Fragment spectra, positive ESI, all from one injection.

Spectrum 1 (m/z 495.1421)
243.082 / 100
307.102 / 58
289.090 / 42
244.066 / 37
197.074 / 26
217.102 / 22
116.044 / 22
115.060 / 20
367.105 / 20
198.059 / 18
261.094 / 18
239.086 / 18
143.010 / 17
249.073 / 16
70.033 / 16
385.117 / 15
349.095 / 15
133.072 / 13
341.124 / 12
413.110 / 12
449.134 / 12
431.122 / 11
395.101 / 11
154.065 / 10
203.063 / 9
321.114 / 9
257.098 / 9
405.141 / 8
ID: Formula C18H19FN8O8 ([M+H]+), rings plus double bonds: 13. No structure assigned. Observed at 0.5 min.
Annotated peaks: 154.065 = C11H8N+; 261.094 = C7H13N6O5+; 431.122 = C17H16FN8O5+ loss of CH2O2 + H2O; 449.134 = C17H18FN8O6+ loss of CH2O2

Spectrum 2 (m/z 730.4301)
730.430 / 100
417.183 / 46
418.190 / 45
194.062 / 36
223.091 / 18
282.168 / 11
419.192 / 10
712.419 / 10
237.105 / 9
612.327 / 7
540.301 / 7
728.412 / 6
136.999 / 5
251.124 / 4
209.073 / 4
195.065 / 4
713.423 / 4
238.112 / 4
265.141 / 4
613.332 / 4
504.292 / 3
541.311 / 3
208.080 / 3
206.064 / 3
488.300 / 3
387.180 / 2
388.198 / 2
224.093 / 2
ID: C38H55F3N7O4+ fits the precursor and fragments; [M+H]+ of C38H54F3N7O4. Structure not assigned. Observed at 3.7 min.
Annotated peaks: 237.105 = C9H15F2N2O3+; 418.190 = C20H25FN5O4+; 540.301 = C31H40F2N3O3+; 613.332 = C32H43F2N6O4+; 712.419 = C38H53F3N7O3+ loss of H2O; 730.430 = precursor

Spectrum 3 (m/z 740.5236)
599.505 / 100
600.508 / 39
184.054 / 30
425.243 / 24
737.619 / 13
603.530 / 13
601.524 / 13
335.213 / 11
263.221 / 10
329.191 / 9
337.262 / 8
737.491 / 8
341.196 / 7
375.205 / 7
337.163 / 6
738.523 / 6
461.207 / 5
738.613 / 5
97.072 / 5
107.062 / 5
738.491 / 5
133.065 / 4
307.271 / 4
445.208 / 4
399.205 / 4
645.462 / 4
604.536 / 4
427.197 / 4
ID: phosphatidylethanolamine; PE 36:4; C41H74NO8P; [M+H]+. Observed at 6.1 min.
Annotated peaks: 133.065 = C9H9O+; 263.221 = C14H31O4+; 329.191 = C24H25O+; 599.505 = C39H67O4+

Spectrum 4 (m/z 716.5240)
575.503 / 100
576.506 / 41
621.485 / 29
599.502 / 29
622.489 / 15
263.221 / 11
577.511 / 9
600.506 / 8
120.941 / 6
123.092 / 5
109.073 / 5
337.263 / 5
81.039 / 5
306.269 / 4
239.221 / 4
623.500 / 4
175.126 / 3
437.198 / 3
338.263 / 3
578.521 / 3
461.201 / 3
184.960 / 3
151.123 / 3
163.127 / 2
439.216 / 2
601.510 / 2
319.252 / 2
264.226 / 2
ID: [M+H]+ of PE 34:2, C39H74NO8P (rule-based lipid annotation). Only the total of carbons and double bonds is known. Observed at 7.0 min.
Annotated peaks: 263.221 = C14H31O4+; 575.503 = C37H67O4+; 621.485 = C34H70O7P+ loss of C5H5NO

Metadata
Sample origin: Turbinellus floccosus
Acquired on: impact HD
Sample metadata: extract: methanol; setting: wild collected, mushroom festival, rural; material: mushroom fruiting body tissue
Dataset: Mount Pisgah Mushrooms 2019 Samples
Repository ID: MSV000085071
